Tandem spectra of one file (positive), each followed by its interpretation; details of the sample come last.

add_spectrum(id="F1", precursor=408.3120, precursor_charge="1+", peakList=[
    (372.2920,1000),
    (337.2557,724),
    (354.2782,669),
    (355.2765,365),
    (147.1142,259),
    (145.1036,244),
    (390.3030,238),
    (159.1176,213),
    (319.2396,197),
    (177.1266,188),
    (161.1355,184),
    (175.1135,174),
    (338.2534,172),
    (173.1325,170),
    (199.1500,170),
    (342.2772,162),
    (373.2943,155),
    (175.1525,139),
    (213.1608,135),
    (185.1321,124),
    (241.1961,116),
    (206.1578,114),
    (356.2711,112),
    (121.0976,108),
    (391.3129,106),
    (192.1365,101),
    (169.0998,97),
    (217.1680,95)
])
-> C24H42NO4+; most likely C24H41NO4 as [M+H]+. No structure assigned. Likely class: Steroids and steroid derivatives. Confidence 0.86. Observed at 5.6 min.
Chance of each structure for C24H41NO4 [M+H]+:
CC(CCC(N)=O)C1CCC2C3C(O)CC4CC(O)CCC4(C)C3CC(O)C12C (0.13)
CC(CCC(N)=O)C1CCC2C3C(O)C(O)C4CC(O)CCC4(C)C3CCC12C (in silico) (0.11)
none of these (0.76)
Assigned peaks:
390.3030 = C24H40NO3+ (loss of H2O)
372.2920 = C24H38NO2+ (loss of 2 H2O)
356.2711 = C24H36O2+•
354.2782 = C24H36NO+ (loss of 3 H2O)
337.2557 = C24H33O+ (loss of H9NO3)
199.1500 = C15H19+
185.1321 = C14H17+
177.1266 = C12H17O+
175.1135 = C12H15O+
173.1325 = C13H17+
159.1176 = C12H15+

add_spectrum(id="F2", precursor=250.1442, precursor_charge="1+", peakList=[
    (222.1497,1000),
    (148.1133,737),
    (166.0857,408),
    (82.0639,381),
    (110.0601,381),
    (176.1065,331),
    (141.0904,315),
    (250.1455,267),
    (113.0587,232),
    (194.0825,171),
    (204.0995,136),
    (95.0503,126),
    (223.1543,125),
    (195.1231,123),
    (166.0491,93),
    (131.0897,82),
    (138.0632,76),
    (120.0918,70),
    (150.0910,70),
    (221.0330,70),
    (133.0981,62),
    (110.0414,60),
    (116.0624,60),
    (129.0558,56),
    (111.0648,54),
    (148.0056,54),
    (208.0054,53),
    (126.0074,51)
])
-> Ion formula C14H20NO3+; adduct and structure open. Confidence 0.98. Observed at 5.8 min.
Assigned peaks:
250.1455 = C14H20NO3+ precursor
222.1497 = C13H20NO2+ (loss of CO)
194.0825 = C10H12NO3+ (loss of C4H8)
176.1065 = C11H14NO+ (loss of C3H6O2)
166.0857 = C9H12NO2+ (loss of C5H8O)
166.0491 = C8H8NO3+ (loss of C6H12)
150.0910 = C9H12NO+
148.1133 = C10H14N+
141.0904 = C8H13O2+
129.0558 = C6H9O3+
113.0587 = C6H9O2+
110.0601 = C6H8NO+
95.0503 = C6H7O+

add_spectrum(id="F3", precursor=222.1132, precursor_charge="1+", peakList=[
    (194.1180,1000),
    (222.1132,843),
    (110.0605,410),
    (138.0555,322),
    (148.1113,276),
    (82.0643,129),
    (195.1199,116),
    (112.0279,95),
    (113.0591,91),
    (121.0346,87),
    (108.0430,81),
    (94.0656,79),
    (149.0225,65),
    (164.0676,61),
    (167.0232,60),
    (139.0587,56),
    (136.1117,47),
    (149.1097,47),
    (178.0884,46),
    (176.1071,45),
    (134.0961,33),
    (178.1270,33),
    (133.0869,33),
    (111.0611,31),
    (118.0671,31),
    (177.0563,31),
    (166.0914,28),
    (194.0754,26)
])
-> Ion formula C12H16NO3+; adduct and structure open. Confidence 0.92. Observed at 5.9 min.
Assigned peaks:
222.1132 = C12H16NO3+ precursor
194.1180 = C11H16NO2+ (loss of CO)
176.1071 = C11H14NO+ (loss of CH2O2)
149.0225 = C8H5O3+ (loss of C4H11N)
148.1113 = C10H14N+ (loss of C2H2O3)
138.0555 = C7H8NO2+ (loss of C5H8O)
136.1117 = C9H14N+ (loss of C3H2O3)
113.0591 = C6H9O2+
110.0605 = C6H8NO+
94.0656 = C6H8N+
82.0643 = C5H8N+

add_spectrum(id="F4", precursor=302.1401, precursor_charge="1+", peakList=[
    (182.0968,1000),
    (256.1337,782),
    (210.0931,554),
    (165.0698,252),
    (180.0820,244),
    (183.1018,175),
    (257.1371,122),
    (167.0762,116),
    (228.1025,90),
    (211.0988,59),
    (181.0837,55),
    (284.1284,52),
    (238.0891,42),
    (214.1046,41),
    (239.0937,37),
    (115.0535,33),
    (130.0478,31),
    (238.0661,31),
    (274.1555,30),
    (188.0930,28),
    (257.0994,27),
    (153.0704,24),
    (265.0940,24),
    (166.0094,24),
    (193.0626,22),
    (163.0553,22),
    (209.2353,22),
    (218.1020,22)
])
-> Best ion formula, uncertain: C17H20NO4+. Confidence 0.78. Observed at 5.9 min.
Assigned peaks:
284.1284 = C17H18NO3+ (loss of H2O)
256.1337 = C16H18NO2+ (loss of CH2O2)
228.1025 = C14H14NO2+ (loss of C3H6O2)
210.0931 = C14H12NO+ (loss of C3H8O3)
182.0968 = C13H12N+
180.0820 = C13H10N+
165.0698 = C13H9+

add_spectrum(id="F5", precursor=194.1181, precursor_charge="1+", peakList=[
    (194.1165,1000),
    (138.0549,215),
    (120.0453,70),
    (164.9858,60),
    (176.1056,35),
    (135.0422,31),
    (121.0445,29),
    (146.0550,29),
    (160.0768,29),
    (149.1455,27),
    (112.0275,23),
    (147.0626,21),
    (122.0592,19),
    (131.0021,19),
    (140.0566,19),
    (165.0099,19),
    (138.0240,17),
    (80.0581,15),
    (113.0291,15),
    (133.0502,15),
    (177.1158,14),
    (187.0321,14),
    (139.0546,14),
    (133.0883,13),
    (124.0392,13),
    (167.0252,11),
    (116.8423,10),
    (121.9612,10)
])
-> C11H16NO2+; most likely C11H15NO2 as [M+H]+. No structure assigned. Confidence 0.95. Observed at 5.9 min.
Assigned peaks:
194.1165 = C11H16NO2+ precursor
160.0768 = C10H10NO+ (loss of CH6O)
138.0549 = C7H8NO2+ (loss of C4H8)
124.0392 = C6H6NO2+ (loss of C5H10)
122.0592 = C7H8NO+ (loss of C4H8O)
120.0453 = C7H6NO+ (loss of C4H10O)

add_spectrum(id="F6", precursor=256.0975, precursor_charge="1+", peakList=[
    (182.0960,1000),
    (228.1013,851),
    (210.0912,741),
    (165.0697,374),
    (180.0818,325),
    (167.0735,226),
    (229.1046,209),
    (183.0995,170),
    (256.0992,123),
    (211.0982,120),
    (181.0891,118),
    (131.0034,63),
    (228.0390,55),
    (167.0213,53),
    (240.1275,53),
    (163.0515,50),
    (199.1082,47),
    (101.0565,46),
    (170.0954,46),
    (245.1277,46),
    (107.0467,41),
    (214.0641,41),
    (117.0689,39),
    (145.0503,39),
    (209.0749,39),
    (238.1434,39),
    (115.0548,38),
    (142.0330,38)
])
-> C15H14NO3+; most likely C15H13NO3 as [M+H]+. No structure assigned. Confidence 0.76. Observed at 6.0 min.
Chance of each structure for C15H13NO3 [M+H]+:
O=Cc1ccc2n1C(Cc1ccccc1)C(=O)OC2 (0.16)
none of these (0.84)
Assigned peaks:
256.0992 = C15H14NO3+ precursor
228.1013 = C14H14NO2+ (loss of CO)
211.0982 = C14H13NO+•
210.0912 = C14H12NO+ (loss of CH2O2)
182.0960 = C13H12N+ (loss of C2H2O3)
181.0891 = C13H11N+•
180.0818 = C13H10N+ (loss of C2H4O3)
167.0735 = C12H9N+•
165.0697 = C13H9+ (loss of C2H5NO3)

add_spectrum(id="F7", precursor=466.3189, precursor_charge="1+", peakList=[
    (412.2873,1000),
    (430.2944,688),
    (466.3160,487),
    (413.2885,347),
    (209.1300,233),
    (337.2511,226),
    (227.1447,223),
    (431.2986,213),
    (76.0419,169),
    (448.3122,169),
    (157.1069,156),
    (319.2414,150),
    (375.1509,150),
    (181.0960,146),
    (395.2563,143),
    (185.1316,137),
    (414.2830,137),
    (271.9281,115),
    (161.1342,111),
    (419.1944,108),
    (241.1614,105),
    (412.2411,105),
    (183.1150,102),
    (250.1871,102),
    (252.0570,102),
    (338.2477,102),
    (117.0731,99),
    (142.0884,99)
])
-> Ion formula C26H44NO6+; adduct and structure open. Confidence 0.99. Observed at 6.0 min.
Chance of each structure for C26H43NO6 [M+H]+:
glycohyocholic acid, CC(CCC(=O)NCC(=O)O)C1CCC2C3C(O)C(O)C4CC(O)CCC4(C)C3CCC12C (0.14)
glycocholic acid, CC(CCC(=O)NCC(=O)O)C1CCC2C3C(O)CC4CC(O)CCC4(C)C3CC(O)C12C (0.05)
none of these (0.81)
Assigned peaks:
466.3160 = C26H44NO6+ precursor
430.2944 = C26H40NO4+ (loss of 2 H2O)
414.2830 = C22H40NO6+ (loss of C4H4)
412.2873 = C26H38NO3+ (loss of 3 H2O)
395.2563 = C26H35O3+ (loss of H9NO3)
338.2477 = C23H32NO+
337.2511 = C24H33O+
319.2414 = C24H31+
227.1447 = C16H19O+
185.1316 = C14H17+

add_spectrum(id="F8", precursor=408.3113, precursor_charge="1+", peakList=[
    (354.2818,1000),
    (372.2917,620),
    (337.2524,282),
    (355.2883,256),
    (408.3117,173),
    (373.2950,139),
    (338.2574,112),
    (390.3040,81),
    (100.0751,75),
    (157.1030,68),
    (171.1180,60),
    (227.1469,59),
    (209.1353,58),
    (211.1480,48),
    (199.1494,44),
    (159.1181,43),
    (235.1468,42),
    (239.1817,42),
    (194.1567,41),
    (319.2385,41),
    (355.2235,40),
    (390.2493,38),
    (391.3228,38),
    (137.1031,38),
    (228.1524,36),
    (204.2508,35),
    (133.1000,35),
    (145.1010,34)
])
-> C24H42NO4+; most likely C24H41NO4 as [M+H]+. No structure assigned. Likely class: Steroids and steroid derivatives. Confidence 0.94. Observed at 6.0 min.
Chance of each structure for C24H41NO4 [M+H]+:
CC(CCC(N)=O)C1CCC2C3C(O)CC4CC(O)CCC4(C)C3CC(O)C12C (0.49)
CC(CCC(=O)O)C1CCC2C3C(O)CC4CC(N)CCC4(C)C3CC(O)C12C (0.06)
CC(CCC(N)=O)C1CCC2C3C(O)C(O)C4CC(O)CCC4(C)C3CCC12C (in silico) (0.03)
none of these (0.42)
Assigned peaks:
408.3117 = C24H42NO4+ precursor
390.3040 = C24H40NO3+ (loss of H2O)
372.2917 = C24H38NO2+ (loss of 2 H2O)
355.2883 = C24H37NO+•
354.2818 = C24H36NO+ (loss of 3 H2O)
337.2524 = C24H33O+ (loss of H9NO3)
211.1480 = C16H19+
199.1494 = C15H19+
171.1180 = C13H15+
159.1181 = C12H15+
100.0751 = C5H10NO+

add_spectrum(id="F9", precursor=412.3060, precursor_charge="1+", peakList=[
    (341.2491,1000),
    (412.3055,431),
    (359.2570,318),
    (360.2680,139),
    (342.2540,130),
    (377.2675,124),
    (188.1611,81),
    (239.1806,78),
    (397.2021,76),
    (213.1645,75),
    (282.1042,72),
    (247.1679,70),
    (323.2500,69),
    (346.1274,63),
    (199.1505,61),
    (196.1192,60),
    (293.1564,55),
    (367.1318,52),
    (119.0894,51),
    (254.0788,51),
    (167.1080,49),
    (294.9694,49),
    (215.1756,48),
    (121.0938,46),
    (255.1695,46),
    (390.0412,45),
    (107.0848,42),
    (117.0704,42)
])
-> Ion formula C23H42NO5+; adduct and structure open. Confidence 0.98. Observed at 6.1 min.
Chance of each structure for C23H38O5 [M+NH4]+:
Norcholic acid, CC(CC(=O)O)C1CCC2C3C(O)CC4CC(O)CCC4(C)C3CC(O)C12C (0.12)
CC(CCC(=O)O)C1CCC2C1C(O)CC1C2C(O)CC2CC(O)CCC21C (0.07)
CC12CCC(O)CC1CC(O)C1C2CC(O)C2(C)C(CCCC(=O)O)CCC12 (0.07)
CC(CCC(=O)O)C1C(O)CC2C1CCC1C2C(O)CC2CC(O)CCC21C (0.04)
none of these (0.70)
Assigned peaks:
412.3055 = C23H42NO5+ precursor
377.2675 = C23H37O4+ (loss of H2O + NH3)
360.2680 = C23H36O3+•
359.2570 = C23H35O3+ (loss of 2 H2O + NH3)
341.2491 = C23H33O2+ (loss of H9NO3)
213.1645 = C16H21+
196.1192 = C7H18NO5+
167.1080 = C10H15O2+
117.0704 = C9H9+
107.0848 = C8H11+

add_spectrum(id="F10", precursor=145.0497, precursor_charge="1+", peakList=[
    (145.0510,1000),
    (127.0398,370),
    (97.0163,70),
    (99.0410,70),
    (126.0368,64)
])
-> Ion formula C6H9O4+; adduct and structure open. Confidence 1.00. Observed at 6.4 min.
Assigned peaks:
145.0510 = C6H9O4+ precursor
127.0398 = C6H7O3+ (loss of H2O)

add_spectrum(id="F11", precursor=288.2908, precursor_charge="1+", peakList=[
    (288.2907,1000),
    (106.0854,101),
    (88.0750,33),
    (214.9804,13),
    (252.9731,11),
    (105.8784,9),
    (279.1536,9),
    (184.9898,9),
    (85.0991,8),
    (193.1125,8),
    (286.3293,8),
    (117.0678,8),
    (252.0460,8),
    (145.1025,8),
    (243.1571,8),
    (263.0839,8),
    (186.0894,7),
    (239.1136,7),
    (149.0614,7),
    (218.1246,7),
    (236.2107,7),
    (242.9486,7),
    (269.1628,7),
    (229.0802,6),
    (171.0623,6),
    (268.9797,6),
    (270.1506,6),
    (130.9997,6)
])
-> Ion formula C17H38NO2+; adduct and structure open. Confidence 0.93. Observed at 6.6 min.
Chance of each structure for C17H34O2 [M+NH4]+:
Methyl hexadecanoate, CCCCCCCCCCCCCCCC(=O)OC (0.25)
FA 17:0, CCCCCCCCCCCCCCCCC(=O)O (0.14)
none of these (0.61)
Assigned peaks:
288.2907 = C17H38NO2+ precursor
106.0854 = C4H12NO2+
88.0750 = C4H10NO+

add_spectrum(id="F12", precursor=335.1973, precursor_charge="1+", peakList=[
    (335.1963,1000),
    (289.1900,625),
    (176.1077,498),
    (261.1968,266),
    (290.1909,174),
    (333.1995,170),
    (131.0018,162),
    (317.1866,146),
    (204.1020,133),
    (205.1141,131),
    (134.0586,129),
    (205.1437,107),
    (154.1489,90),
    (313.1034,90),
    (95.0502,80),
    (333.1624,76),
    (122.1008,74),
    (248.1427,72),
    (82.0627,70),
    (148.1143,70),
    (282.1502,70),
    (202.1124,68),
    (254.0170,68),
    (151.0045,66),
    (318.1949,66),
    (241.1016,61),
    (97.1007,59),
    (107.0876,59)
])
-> C18H27N2O4+; most likely C18H26N2O4 as [M+H]+. No structure assigned. Confidence 0.90. Observed at 6.8 min.
Assigned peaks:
335.1963 = C18H27N2O4+ precursor
318.1949 = C18H26N2O3+•
317.1866 = C18H25N2O3+ (loss of H2O)
289.1900 = C17H25N2O2+ (loss of CH2O2)
282.1502 = C18H20NO2+ (loss of 2 H2O + NH3)
261.1968 = C16H25N2O+ (loss of C2H2O3)
205.1437 = C10H21O4+
204.1020 = C12H14NO2+
176.1077 = C11H14NO+
97.1007 = C7H13+
95.0502 = C6H7O+

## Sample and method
Species: Mus musculus
Acquired on: maXis
Material: liver
Treatment: saline, Streptococcus
Project: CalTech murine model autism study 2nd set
Tags: mouse, autism, fecal, brain, placenta, intestine
MassIVE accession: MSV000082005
